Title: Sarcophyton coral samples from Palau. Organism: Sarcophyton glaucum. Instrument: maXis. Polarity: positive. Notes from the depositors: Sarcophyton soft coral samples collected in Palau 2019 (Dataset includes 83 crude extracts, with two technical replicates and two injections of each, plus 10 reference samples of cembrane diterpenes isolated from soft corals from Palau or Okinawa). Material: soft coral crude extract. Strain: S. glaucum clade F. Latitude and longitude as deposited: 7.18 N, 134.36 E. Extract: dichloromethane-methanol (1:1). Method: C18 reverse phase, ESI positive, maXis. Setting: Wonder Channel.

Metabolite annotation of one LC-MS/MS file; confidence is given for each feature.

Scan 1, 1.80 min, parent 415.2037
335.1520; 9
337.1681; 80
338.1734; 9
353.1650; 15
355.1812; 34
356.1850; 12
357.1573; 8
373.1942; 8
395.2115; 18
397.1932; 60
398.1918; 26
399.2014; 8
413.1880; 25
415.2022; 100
Formula C23H27FN2O4 ([M+H]+), rings plus double bonds: 11. No structure assigned.
Peak formulas, by exact mass: m/z 415.2022 C23H28FN2O4+ precursor; m/z 397.1932 C23H26FN2O3+ loss of H2O; m/z 355.1812 C21H24FN2O2+ loss of C2H4O2; m/z 353.1650 C21H22FN2O2+ loss of C2H6O2

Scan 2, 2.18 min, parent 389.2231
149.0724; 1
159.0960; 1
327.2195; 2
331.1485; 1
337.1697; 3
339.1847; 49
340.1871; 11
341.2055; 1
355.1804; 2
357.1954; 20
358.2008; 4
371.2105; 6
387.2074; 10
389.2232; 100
Formula C25H28N2O2 ([M+H]+), rings plus double bonds: 13. No structure assigned.
Peak formulas, by exact mass: m/z 389.2232 C25H29N2O2+ precursor; m/z 371.2105 C25H27N2O+ loss of H2O; m/z 357.1954 C24H25N2O+ loss of CH4O; m/z 355.1804 C24H23N2O+ loss of CH6O; m/z 339.1847 C24H23N2+ loss of CH6O2; m/z 337.1697 C24H21N2+ loss of CH8O2

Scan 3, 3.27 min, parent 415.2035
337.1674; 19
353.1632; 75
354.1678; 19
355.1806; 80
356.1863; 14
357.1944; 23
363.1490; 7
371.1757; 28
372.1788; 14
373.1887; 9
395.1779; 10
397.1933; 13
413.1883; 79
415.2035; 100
C23H28FN2O4+ fits the precursor and fragments; [M+H]+ of C23H27FN2O4. Structure not assigned.
Peak formulas, by exact mass: m/z 415.2035 C23H28FN2O4+ precursor; m/z 397.1933 C23H26FN2O3+ loss of H2O; m/z 371.1757 C21H24FN2O3+ loss of C2H4O; m/z 363.1490 C22H20FN2O2+ loss of CH8O2; m/z 357.1944 C21H27NO4+•; m/z 355.1806 C21H24FN2O2+ loss of C2H4O2; m/z 353.1632 C21H23NO4+•

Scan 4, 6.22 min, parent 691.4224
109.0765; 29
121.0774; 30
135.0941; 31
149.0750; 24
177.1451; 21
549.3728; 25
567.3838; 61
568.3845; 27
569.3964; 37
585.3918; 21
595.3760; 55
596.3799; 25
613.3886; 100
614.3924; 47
C36H52FN10O3+ fits the precursor and fragments; [M+H]+ of C36H51FN10O3. Structure not assigned.
Peak formulas, by exact mass: m/z 613.3886 C34H46FN10+ loss of C2H6O3; m/z 595.3760 C33H48FN6O3+ loss of C3H4N4; m/z 121.0774 C4H10FN2O+
